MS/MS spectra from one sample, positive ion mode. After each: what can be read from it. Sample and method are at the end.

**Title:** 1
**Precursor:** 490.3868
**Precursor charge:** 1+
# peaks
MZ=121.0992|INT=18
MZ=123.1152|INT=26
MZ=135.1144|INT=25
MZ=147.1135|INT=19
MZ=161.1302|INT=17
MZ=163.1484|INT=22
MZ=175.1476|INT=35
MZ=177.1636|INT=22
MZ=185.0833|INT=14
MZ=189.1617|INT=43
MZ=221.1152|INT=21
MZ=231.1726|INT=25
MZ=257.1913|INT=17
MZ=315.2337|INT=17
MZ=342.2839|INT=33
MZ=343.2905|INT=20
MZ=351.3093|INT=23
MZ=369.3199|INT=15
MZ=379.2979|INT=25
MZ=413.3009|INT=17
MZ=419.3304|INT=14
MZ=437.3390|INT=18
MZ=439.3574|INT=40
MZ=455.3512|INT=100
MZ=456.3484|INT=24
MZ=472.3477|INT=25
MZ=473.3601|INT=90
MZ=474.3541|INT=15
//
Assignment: Composition C30H52NO4+; not identified further. Eluted at 10.1 min.
Assigned peaks: 474.3541 C29H48NO4+; 473.3601 C30H49O4+; 455.3512 C30H47O3+; 437.3390 C30H45O2+; 419.3304 C30H43O+; 413.3009 C27H41O3+; 379.2979 C27H39O+; 231.1726 C16H23O+; 221.1152 C13H17O3+; 189.1617 C14H21+; 185.0833 C12H11NO+•; 177.1636 C13H21+; 175.1476 C13H19+; 123.1152 C9H15+

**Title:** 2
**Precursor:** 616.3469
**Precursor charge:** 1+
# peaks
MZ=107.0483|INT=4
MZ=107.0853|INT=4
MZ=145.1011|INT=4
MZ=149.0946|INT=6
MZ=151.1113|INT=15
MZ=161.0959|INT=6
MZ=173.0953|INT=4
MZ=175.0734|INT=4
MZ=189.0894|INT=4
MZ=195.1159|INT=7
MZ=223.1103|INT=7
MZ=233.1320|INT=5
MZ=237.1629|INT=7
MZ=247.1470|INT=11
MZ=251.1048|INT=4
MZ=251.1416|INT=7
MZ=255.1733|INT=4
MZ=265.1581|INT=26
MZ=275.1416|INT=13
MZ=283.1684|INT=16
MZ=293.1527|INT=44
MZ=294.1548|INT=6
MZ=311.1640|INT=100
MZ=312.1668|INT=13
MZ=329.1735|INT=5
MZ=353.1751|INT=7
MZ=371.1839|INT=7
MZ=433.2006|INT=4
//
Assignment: Ion C34H50NO9+, likely [M+NH4]+ of C34H46O9; structure open. Class: Prenol lipids. Eluted at 10.2 min.
Assigned peaks: 371.1839 C22H27O5+; 329.1735 C20H25O4+; 311.1640 C20H23O3+; 293.1527 C20H21O2+; 283.1684 C19H23O2+; 275.1416 C20H19O+; 265.1581 C19H21O+; 251.1416 C18H19O+; 247.1470 C19H19+; 237.1629 C18H21+; 233.1320 C18H17+; 223.1103 C16H15O+; 195.1159 C15H15+; 189.0894 C12H13O2+; 161.0959 C11H13O+; 151.1113 C10H15O+; 149.0946 C10H13O+; 107.0853 C8H11+; 107.0483 C7H7O+

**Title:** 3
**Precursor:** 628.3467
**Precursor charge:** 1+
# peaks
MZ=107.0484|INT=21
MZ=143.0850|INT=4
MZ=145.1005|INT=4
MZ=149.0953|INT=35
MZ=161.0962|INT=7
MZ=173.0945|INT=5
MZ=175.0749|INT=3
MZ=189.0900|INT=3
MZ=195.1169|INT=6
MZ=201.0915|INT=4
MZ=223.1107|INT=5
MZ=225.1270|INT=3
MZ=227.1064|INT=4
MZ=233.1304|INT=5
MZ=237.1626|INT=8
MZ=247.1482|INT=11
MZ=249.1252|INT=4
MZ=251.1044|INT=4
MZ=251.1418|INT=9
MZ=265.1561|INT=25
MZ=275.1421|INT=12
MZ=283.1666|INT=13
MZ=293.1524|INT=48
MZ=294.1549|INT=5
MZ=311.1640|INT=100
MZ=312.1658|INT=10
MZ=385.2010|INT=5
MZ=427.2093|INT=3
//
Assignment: Ion C35H50NO9+, likely [M+NH4]+ of C35H46O9; structure open. Class: Prenol lipids. Eluted at 10.3 min.
Assigned peaks: 385.2010 C23H29O5+; 311.1640 C20H23O3+; 293.1524 C20H21O2+; 283.1666 C19H23O2+; 275.1421 C20H19O+; 265.1561 C19H21O+; 251.1418 C18H19O+; 247.1482 C19H19+; 237.1626 C18H21+; 233.1304 C18H17+; 227.1064 C15H15O2+; 223.1107 C16H15O+; 195.1169 C15H15+; 173.0945 C12H13O+; 161.0962 C11H13O+; 149.0953 C10H13O+; 145.1005 C11H13+; 107.0484 C7H7O+

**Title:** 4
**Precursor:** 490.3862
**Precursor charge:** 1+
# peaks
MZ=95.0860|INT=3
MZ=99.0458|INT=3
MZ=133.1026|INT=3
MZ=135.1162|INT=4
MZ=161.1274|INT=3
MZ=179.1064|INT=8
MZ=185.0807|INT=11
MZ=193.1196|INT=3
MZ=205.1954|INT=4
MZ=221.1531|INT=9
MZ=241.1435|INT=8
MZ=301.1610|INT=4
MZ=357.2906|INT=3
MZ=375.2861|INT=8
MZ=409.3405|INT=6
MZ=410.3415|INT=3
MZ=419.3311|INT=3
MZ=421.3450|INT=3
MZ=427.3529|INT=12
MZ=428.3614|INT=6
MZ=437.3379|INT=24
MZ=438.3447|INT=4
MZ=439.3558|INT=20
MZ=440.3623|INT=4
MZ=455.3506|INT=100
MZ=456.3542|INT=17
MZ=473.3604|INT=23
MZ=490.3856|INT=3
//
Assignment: Composition C30H52NO4+; not identified further. Eluted at 10.3 min.
Assigned peaks: 490.3856 C30H52NO4+ (precursor); 473.3604 C30H49O4+; 455.3506 C30H47O3+; 437.3379 C30H45O2+; 427.3529 C29H47O2+; 375.2861 C24H39O3+; 241.1435 C13H21O4+; 221.1531 C14H21O2+; 185.0807 C9H13O4+; 179.1064 C11H15O2+; 135.1162 C10H15+

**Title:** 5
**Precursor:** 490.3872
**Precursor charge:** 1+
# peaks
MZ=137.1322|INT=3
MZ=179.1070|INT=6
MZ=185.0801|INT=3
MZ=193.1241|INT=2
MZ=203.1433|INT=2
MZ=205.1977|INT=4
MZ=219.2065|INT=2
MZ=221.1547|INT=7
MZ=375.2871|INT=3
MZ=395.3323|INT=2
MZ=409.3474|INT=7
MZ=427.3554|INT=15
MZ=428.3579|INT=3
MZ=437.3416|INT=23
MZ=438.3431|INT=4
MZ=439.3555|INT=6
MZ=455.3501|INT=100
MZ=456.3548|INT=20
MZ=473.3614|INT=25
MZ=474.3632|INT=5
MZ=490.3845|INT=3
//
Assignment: Composition C30H52NO4+; not identified further. Eluted at 10.4 min.
Assigned peaks: 490.3845 C30H52NO4+ (precursor); 473.3614 C30H49O4+; 455.3501 C30H47O3+; 437.3416 C30H45O2+; 427.3554 C29H47O2+

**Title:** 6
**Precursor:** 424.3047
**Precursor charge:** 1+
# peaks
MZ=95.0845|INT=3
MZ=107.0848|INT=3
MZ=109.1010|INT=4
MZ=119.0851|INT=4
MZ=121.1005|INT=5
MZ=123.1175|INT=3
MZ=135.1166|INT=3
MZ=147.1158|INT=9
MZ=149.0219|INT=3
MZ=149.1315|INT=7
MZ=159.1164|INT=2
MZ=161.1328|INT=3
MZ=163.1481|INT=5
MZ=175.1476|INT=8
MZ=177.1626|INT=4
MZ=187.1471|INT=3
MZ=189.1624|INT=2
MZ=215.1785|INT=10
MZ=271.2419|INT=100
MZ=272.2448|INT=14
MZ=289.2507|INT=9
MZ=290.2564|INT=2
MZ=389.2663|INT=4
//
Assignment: Ion C24H42NO5+, likely [M+NH4]+ of C24H38O5; structure open. Eluted at 10.5 min.
Assigned peaks: 289.2507 C20H33O+; 271.2419 C20H31+; 215.1785 C16H23+; 175.1476 C13H19+; 163.1481 C12H19+; 147.1158 C11H15+; 109.1010 C8H13+

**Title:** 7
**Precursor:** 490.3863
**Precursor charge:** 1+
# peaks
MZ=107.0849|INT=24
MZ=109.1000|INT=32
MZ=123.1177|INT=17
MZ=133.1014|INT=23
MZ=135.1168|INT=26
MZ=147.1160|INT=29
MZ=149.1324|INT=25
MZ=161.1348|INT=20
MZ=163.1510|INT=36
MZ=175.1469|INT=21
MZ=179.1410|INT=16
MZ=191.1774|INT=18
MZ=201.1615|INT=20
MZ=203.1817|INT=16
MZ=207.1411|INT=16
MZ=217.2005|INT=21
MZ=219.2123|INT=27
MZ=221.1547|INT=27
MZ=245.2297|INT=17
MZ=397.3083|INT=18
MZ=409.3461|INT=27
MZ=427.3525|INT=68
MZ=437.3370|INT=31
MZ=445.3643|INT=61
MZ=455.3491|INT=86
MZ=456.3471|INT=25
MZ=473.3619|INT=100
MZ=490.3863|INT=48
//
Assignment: Tentative composition C30H52NO4+. Eluted at 10.6 min.
Assigned peaks: 490.3863 C30H52NO4+ (precursor); 473.3619 C30H49O4+; 456.3471 C29H46NO3+; 455.3491 C30H47O3+; 445.3643 C29H49O3+; 437.3370 C30H45O2+; 427.3525 C29H47O2+; 409.3461 C29H45O+; 397.3083 C27H41O2+; 201.1615 C15H21+; 191.1774 C14H23+; 179.1410 C12H19O+; 175.1469 C13H19+; 147.1160 C11H15+; 135.1168 C10H15+; 109.1000 C8H13+; 107.0849 C8H11+

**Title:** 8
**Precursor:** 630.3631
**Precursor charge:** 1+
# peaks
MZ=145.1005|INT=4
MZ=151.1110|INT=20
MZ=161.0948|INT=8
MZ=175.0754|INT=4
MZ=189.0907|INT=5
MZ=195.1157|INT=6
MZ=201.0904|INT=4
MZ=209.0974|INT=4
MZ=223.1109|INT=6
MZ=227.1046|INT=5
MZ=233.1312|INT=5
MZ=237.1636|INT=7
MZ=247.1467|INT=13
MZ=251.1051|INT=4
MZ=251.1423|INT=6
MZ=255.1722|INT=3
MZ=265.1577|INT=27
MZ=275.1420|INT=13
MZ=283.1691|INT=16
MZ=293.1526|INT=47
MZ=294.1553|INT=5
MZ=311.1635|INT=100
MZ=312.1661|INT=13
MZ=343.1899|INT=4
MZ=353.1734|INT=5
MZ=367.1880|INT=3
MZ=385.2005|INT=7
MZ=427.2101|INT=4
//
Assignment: Ion C35H52NO9+, likely [M+NH4]+ of C35H48O9; structure open. Class: Prenol lipids. Eluted at 10.7 min.
Assigned peaks: 385.2005 C23H29O5+; 353.1734 C22H25O4+; 343.1899 C21H27O4+; 311.1635 C20H23O3+; 293.1526 C20H21O2+; 283.1691 C19H23O2+; 275.1420 C20H19O+; 265.1577 C19H21O+; 251.1423 C18H19O+; 247.1467 C19H19+; 237.1636 C18H21+; 233.1312 C18H17+; 227.1046 C15H15O2+; 223.1109 C16H15O+; 195.1157 C15H15+; 189.0907 C12H13O2+; 175.0754 C11H11O2+; 161.0948 C11H13O+; 151.1110 C10H15O+

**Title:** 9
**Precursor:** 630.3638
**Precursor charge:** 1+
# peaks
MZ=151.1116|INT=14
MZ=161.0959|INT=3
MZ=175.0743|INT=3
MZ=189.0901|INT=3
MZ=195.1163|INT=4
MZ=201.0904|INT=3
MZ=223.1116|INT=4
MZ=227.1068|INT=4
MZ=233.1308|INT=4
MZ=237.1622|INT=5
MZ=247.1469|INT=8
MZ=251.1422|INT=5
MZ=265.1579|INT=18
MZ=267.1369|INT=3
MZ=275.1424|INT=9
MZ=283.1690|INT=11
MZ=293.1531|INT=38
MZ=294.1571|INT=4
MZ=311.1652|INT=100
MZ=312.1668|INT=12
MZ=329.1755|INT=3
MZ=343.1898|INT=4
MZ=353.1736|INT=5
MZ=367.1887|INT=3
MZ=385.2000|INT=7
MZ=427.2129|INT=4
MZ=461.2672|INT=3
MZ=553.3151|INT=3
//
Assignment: Composition C35H52NO9+; not identified further. Class: Prenol lipids. Eluted at 10.8 min.
Assigned peaks: 385.2000 C23H29O5+; 353.1736 C22H25O4+; 311.1652 C23H21N+•; 293.1531 C20H21O2+; 283.1690 C19H23O2+; 275.1424 C20H19O+; 265.1579 C19H21O+; 251.1422 C18H19O+; 247.1469 C19H19+; 237.1622 C18H21+; 223.1116 C16H15O+; 151.1116 C10H15O+

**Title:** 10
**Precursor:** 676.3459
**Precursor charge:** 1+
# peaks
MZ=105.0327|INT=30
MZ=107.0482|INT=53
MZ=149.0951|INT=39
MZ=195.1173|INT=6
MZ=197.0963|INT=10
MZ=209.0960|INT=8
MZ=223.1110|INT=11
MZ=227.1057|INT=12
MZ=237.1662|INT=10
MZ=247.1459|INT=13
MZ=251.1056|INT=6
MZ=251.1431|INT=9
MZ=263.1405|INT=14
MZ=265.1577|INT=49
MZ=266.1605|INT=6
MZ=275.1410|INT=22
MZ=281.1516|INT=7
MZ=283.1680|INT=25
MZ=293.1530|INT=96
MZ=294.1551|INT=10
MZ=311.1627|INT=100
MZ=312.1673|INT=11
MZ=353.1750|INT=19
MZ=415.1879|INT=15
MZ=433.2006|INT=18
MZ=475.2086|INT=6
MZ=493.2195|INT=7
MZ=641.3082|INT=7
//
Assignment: Ion C39H50NO9+, likely [M+NH4]+ of C39H46O9; structure open. Class: Prenol lipids. Eluted at 10.8 min.
Assigned peaks: 641.3082 C39H45O8+; 493.2195 C29H33O7+; 475.2086 C29H31O6+; 433.2006 C27H29O5+; 415.1879 C27H27O4+; 311.1627 C20H23O3+; 293.1530 C20H21O2+; 283.1680 C19H23O2+; 281.1516 C19H21O2+; 275.1410 C20H19O+; 265.1577 C19H21O+; 263.1405 C19H19O+; 251.1431 C18H19O+; 251.1056 C17H15O2+; 247.1459 C19H19+; 227.1057 C15H15O2+; 223.1110 C16H15O+; 209.0960 C15H13O+; 149.0951 C10H13O+; 107.0482 C7H7O+; 105.0327 C7H5O+

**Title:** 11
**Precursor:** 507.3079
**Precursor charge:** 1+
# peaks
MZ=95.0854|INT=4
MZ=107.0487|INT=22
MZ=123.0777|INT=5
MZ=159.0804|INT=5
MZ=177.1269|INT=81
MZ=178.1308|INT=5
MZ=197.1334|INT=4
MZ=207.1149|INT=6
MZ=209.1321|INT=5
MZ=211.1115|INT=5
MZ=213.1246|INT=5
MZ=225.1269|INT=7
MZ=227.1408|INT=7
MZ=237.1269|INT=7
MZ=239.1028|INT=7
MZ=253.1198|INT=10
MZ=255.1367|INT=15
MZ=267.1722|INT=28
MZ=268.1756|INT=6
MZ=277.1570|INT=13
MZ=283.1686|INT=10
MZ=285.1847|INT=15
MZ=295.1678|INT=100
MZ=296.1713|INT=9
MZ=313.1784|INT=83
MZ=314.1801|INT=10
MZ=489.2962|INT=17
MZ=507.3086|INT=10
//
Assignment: Composition C32H43O5+; not identified further. Eluted at 10.9 min.
Assigned peaks: 507.3086 C32H43O5+ (precursor); 489.2962 C32H41O4+; 313.1784 C20H25O3+; 295.1678 C20H23O2+; 285.1847 C19H25O2+; 283.1686 C19H23O2+; 277.1570 C20H21O+; 267.1722 C19H23O+; 255.1367 C17H19O2+; 253.1198 C17H17O2+; 237.1269 C17H17O+; 227.1408 C16H19O+; 225.1269 C16H17O+; 211.1115 C15H15O+; 209.1321 C16H17+; 207.1149 C16H15+; 177.1269 C12H17O+; 159.0804 C11H11O+; 107.0487 C7H7O+; 95.0854 C7H11+

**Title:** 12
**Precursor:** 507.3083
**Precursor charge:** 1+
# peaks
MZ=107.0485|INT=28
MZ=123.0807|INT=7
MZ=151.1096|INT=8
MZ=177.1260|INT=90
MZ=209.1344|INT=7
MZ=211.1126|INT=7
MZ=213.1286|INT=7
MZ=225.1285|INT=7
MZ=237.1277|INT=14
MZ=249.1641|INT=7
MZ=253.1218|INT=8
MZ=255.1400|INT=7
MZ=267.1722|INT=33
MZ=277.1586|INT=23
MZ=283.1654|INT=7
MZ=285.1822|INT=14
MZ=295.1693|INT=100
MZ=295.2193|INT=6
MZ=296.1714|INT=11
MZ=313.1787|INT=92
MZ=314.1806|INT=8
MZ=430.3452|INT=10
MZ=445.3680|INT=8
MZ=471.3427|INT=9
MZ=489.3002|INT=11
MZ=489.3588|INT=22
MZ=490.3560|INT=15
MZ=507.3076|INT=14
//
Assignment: Composition C32H43O5+; not identified further. Eluted at 11.0 min.
Assigned peaks: 507.3076 C32H43O5+ (precursor); 489.3002 C32H41O4+; 313.1787 C20H25O3+; 295.1693 C20H23O2+; 285.1822 C19H25O2+; 277.1586 C20H21O+; 267.1722 C19H23O+; 253.1218 C17H17O2+; 177.1260 C12H17O+; 123.0807 C8H11O+; 107.0485 C7H7O+

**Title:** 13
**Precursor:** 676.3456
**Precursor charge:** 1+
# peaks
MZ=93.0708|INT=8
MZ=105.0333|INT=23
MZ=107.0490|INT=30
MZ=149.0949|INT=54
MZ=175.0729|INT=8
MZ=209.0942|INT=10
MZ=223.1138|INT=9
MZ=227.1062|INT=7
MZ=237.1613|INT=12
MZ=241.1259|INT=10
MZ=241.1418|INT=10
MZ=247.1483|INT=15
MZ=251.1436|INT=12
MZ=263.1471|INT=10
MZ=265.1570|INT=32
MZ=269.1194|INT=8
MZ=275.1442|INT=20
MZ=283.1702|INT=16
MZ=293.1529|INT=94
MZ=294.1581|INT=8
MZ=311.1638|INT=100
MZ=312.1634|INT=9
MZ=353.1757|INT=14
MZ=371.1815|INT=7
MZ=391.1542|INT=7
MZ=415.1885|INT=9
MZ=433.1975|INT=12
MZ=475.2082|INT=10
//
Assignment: Ion C39H50NO9+, likely [M+NH4]+ of C39H46O9; structure open. Class: Prenol lipids. Eluted at 11.1 min.
Assigned peaks: 475.2082 C29H31O6+; 433.1975 C27H29O5+; 415.1885 C27H27O4+; 391.1542 C24H23O5+; 371.1815 C22H27O5+; 353.1757 C25H23NO+•; 312.1634 C12H26NO8+; 311.1638 C20H23O3+; 293.1529 C20H21O2+; 265.1570 C19H21O+; 263.1471 C12H23O6+; 247.1483 C19H19+; 241.1418 C13H21O4+; 241.1259 C9H21O7+; 237.1613 C18H21+; 227.1062 C15H15O2+; 209.0942 C15H13O+; 149.0949 C10H13O+; 107.0490 C7H7O+; 105.0333 C7H5O+

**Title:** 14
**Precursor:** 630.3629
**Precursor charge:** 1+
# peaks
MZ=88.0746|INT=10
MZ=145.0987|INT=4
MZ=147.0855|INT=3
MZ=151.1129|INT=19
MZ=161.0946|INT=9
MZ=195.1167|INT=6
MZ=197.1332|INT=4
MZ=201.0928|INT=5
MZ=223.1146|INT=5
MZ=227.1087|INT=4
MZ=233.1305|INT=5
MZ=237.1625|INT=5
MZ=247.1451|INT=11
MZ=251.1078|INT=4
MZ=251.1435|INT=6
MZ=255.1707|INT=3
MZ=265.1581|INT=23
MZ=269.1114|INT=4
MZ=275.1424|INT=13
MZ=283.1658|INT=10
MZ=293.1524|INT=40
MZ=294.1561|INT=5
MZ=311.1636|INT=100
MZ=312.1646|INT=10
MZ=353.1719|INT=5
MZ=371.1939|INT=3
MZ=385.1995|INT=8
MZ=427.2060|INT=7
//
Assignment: Ion C35H52NO9+, likely [M+NH4]+ of C35H48O9; structure open. Class: Prenol lipids. Eluted at 11.1 min.
Assigned peaks: 385.1995 C23H29O5+; 353.1719 C22H25O4+; 311.1636 C20H23O3+; 293.1524 C20H21O2+; 283.1658 C19H23O2+; 275.1424 C20H19O+; 265.1581 C19H21O+; 247.1451 C19H19+; 237.1625 C18H21+; 233.1305 C18H17+; 195.1167 C15H15+; 161.0946 C11H13O+

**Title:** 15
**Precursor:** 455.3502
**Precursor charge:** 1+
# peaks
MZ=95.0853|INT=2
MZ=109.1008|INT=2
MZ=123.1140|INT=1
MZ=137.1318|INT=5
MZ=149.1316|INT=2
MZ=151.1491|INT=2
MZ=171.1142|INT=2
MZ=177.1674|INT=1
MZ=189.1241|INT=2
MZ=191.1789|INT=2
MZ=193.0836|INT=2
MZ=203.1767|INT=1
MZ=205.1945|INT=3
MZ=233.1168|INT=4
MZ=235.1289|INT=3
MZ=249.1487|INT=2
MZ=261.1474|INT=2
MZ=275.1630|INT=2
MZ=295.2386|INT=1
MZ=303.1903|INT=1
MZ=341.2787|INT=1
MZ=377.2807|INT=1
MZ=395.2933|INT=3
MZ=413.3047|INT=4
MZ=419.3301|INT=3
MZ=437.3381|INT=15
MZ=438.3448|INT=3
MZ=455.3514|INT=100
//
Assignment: Composition C30H47O3+; not identified further. Eluted at 11.1 min.
Assigned peaks: 455.3514 C30H47O3+ (precursor); 438.3448 C30H46O2+•; 437.3381 C30H45O2+; 419.3301 C30H43O+; 413.3047 C27H41O3+; 395.2933 C27H39O2+; 377.2807 C27H37O+; 295.2386 C22H31+; 275.1630 C17H23O3+; 261.1474 C16H21O3+; 249.1487 C15H21O3+; 233.1168 C14H17O3+; 205.1945 C15H25+; 193.0836 C11H13O3+; 191.1789 C14H23+; 137.1318 C10H17+; 109.1008 C8H13+; 95.0853 C7H11+

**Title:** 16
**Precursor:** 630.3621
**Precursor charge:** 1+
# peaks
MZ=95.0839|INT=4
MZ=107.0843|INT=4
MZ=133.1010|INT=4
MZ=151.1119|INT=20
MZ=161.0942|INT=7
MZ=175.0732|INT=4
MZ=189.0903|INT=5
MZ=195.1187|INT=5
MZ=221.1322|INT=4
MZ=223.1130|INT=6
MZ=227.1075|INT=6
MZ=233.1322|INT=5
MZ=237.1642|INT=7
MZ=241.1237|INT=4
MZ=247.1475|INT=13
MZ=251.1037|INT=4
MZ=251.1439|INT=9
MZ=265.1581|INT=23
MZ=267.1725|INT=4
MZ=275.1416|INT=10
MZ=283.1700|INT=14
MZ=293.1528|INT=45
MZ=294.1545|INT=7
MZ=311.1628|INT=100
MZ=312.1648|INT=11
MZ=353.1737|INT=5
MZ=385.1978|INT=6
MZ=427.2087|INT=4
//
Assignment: Ion C35H52NO9+, likely [M+NH4]+ of C35H48O9; structure open. Class: Prenol lipids. Eluted at 11.1 min.
Assigned peaks: 427.2087 C25H31O6+; 385.1978 C23H29O5+; 353.1737 C22H25O4+; 311.1628 C20H23O3+; 293.1528 C20H21O2+; 275.1416 C20H19O+; 265.1581 C19H21O+; 251.1037 C17H15O2+; 247.1475 C19H19+; 233.1322 C18H17+; 189.0903 C12H13O2+; 161.0942 C11H13O+; 151.1119 C10H15O+; 107.0843 C8H11+

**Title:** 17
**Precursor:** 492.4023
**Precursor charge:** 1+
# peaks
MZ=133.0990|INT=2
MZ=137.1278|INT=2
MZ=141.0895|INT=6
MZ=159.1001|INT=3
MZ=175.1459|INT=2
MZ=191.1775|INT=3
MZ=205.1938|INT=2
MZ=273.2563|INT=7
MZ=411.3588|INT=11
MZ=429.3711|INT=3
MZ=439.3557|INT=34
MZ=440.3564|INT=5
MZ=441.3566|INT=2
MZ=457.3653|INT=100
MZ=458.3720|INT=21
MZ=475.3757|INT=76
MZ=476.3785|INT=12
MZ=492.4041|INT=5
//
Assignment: Composition C30H54NO4+; not identified further. Eluted at 11.1 min.
Assigned peaks: 492.4041 C30H54NO4+ (precursor); 475.3757 C30H51O4+; 458.3720 C30H50O3+•; 457.3653 C30H49O3+; 439.3557 C30H47O2+; 411.3588 C29H47O+; 273.2563 C20H33+; 141.0895 C8H13O2+

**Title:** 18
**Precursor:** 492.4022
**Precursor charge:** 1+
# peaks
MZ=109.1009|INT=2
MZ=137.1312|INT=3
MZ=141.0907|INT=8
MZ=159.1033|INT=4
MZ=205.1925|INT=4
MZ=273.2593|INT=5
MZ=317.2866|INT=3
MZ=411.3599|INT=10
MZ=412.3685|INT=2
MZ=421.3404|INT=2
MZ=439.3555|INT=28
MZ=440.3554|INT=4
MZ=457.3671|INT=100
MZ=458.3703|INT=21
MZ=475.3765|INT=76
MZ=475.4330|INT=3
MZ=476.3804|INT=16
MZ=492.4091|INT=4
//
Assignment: Ion C30H54NO4+, likely [M+NH4]+ of C30H50O4; structure open. Eluted at 11.1 min.
Assigned peaks: 475.3765 C30H51O4+; 457.3671 C30H49O3+; 439.3555 C30H47O2+; 411.3599 C29H47O+; 141.0907 C8H13O2+

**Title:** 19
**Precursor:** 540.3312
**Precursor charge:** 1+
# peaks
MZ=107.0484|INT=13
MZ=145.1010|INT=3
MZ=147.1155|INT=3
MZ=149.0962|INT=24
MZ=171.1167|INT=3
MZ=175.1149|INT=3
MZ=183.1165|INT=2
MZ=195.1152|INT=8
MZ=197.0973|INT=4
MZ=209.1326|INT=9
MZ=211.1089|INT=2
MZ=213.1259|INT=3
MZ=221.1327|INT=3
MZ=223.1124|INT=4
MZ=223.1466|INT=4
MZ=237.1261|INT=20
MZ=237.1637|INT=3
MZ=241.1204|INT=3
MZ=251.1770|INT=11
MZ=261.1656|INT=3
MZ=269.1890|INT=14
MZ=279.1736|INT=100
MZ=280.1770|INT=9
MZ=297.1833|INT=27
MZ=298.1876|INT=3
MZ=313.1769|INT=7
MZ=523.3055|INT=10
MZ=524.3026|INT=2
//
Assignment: Ion C32H46NO6+, likely [M+NH4]+ of C32H42O6; structure open. Class: Prenol lipids. Eluted at 11.2 min.
Assigned peaks: 523.3055 C32H43O6+; 313.1769 C20H25O3+; 297.1833 C20H25O2+; 279.1736 C20H23O+; 269.1890 C19H25O+; 251.1770 C19H23+; 237.1261 C17H17O+; 209.1326 C16H17+; 195.1152 C15H15+; 149.0962 C10H13O+; 107.0484 C7H7O+

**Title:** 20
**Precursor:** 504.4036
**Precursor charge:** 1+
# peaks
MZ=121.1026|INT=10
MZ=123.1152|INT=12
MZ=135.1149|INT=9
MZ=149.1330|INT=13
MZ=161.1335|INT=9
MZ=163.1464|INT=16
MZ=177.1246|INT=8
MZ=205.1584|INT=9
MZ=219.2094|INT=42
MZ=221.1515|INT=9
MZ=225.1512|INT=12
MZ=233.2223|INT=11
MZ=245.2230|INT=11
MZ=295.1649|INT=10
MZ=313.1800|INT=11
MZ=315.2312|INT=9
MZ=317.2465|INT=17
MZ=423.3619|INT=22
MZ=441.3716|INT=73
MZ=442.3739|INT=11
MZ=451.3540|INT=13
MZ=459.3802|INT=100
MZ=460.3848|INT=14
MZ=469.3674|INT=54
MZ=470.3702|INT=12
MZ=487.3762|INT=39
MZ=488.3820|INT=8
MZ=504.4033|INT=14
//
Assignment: Composition C31H54NO4+; not identified further. Eluted at 11.2 min.
Assigned peaks: 504.4033 C31H54NO4+ (precursor); 487.3762 C31H51O4+; 469.3674 C31H49O3+; 459.3802 C30H51O3+; 451.3540 C31H47O2+; 441.3716 C30H49O2+; 423.3619 C30H47O+; 317.2465 C21H33O2+; 315.2312 C21H31O2+; 225.1512 C16H19N+•; 221.1515 C14H21O2+; 219.2094 C16H27+; 205.1584 C14H21O+; 163.1464 C12H19+; 123.1152 C9H15+

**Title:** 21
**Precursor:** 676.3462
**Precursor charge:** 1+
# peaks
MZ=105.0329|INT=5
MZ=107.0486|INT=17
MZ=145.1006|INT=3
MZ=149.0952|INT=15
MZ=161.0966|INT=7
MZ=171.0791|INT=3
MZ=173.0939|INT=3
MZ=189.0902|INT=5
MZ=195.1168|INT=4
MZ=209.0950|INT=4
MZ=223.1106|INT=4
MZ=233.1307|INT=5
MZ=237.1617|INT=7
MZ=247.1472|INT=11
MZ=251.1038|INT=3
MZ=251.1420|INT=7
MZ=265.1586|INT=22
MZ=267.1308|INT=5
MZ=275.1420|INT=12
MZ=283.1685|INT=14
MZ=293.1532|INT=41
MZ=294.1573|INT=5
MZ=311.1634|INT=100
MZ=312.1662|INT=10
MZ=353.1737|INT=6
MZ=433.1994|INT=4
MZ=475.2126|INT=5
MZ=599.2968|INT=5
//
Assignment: Ion C39H50NO9+, likely [M+NH4]+ of C39H46O9; structure open. Class: Prenol lipids. Eluted at 11.2 min.
Assigned peaks: 599.2968 C37H43O7+; 353.1737 C22H25O4+; 311.1634 C20H23O3+; 293.1532 C20H21O2+; 283.1685 C19H23O2+; 275.1420 C20H19O+; 265.1586 C19H21O+; 251.1420 C18H19O+; 247.1472 C19H19+; 237.1617 C18H21+; 233.1307 C18H17+; 195.1168 C15H15+; 189.0902 C12H13O2+; 149.0952 C10H13O+; 107.0486 C7H7O+; 105.0329 C7H5O+

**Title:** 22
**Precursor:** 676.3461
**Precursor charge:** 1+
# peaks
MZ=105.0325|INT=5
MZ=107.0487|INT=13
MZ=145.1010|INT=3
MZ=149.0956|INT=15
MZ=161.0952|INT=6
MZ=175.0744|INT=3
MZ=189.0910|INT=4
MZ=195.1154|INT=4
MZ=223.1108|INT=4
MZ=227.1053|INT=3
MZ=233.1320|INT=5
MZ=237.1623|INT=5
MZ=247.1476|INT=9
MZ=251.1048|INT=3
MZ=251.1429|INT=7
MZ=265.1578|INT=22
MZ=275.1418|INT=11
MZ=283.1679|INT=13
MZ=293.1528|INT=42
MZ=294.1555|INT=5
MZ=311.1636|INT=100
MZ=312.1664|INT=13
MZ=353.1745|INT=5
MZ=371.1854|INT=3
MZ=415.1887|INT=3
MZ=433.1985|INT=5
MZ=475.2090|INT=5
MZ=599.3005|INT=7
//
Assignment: Ion C39H50NO9+, likely [M+NH4]+ of C39H46O9; structure open. Class: Prenol lipids. Eluted at 11.2 min.
Assigned peaks: 599.3005 C37H43O7+; 475.2090 C29H31O6+; 433.1985 C27H29O5+; 353.1745 C22H25O4+; 311.1636 C20H23O3+; 293.1528 C20H21O2+; 283.1679 C19H23O2+; 275.1418 C20H19O+; 265.1578 C19H21O+; 251.1429 C18H19O+; 247.1476 C19H19+; 237.1623 C18H21+; 233.1320 C18H17+; 195.1154 C15H15+; 161.0952 C11H13O+; 149.0956 C10H13O+; 107.0487 C7H7O+; 105.0325 C7H5O+

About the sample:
Organism: Euphorbia lathyris
MS platform: Maxis II q-TOF
Preparation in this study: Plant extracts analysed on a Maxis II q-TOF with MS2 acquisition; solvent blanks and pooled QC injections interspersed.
Dataset: Various plant parts
Repository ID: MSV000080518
